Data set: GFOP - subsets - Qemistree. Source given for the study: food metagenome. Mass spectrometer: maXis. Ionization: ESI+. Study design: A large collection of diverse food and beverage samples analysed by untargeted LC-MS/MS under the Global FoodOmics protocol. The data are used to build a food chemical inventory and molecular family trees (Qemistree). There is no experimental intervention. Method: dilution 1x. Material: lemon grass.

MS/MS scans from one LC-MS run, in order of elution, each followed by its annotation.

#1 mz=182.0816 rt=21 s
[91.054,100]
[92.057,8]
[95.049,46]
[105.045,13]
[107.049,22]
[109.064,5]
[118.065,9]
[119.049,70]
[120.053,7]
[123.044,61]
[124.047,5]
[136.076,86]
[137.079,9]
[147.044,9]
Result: Putatively Tyrosine (C9H11NO3, [M+H]+): c1cc(O)ccc1CC(N)C(=O)O.
Assigned peaks: 147.044 C9H7O2+ (loss of H2O + NH3); 136.076 C8H10NO+ tyrosine immonium; 123.044 C7H7O2+ (loss of C2H5NO); 119.049 C8H7O+ (loss of CH5NO2); 118.065 C8H8N+ (loss of CH2O2 + H2O); 109.064 C7H9O+ (loss of C2H3NO2); 107.049 C7H7O+ hydroxybenzyl; 95.049 C6H7O+ (loss of C3H5NO2); 91.054 C7H7+ benzyl/tropylium

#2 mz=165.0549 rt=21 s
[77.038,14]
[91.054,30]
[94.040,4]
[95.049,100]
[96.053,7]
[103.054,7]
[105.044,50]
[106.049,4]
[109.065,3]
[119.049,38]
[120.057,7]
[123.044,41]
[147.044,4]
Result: Composition C9H9O3+; not identified further.
Assigned peaks: 147.044 C9H7O2+ (loss of H2O); 123.044 C7H7O2+ (loss of C2H2O); 119.049 C8H7O+ (loss of CH2O2); 103.054 C8H7+ (loss of CH2O3); 95.049 C6H7O+ (loss of C3H2O2); 91.054 C7H7+ (loss of C2H2O3); 77.038 C6H5+ (loss of C3H4O3)

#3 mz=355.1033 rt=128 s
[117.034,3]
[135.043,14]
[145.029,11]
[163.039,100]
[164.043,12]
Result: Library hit: Chlorogenic Acid; C16H18O9; [M+H]+; O=C(C=Cc1ccc(O)c(O)c1)OC1CC(O)(C(=O)O)CC(O)C1O. Ambiguous: Cryptochlorogenic acid (O=C(C=Cc1ccc(O)c(O)c1)OC1C(O)CC(O)(C(=O)O)CC1O) fits too.
Assigned peaks: 163.039 C9H7O3+; 145.029 C9H5O2+; 135.043 C8H7O2+; 117.034 C8H5O+

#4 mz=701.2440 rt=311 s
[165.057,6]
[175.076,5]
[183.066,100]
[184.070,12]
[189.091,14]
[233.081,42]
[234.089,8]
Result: Not annotated.

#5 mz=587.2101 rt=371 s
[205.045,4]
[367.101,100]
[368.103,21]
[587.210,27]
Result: Not annotated.

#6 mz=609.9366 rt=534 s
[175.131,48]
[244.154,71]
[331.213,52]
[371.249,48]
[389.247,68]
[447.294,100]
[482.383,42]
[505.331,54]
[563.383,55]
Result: Not annotated.

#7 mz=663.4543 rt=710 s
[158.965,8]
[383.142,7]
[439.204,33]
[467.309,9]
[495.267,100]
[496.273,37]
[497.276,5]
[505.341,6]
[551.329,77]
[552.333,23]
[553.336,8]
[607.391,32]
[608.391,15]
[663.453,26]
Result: [M+H]+, C42H63O4P, CC(C)(C)c1ccc(OP(=O)(Oc2ccc(C(C)(C)C)cc2C(C)(C)C)Oc2ccc(C(C)(C)C)cc2C(C)(C)C)c(C(C)(C)C)c1, Tris(2,4-di-tert-butylphenyl)phosphate [level 2].
Assigned peaks: 663.453 C42H64O4P+ (precursor); 607.391 C38H56O4P+ (loss of C4H8); 551.329 C34H48O4P+; 495.267 C30H40O4P+; 439.204 C26H32O4P+; 383.142 C22H24O4P+
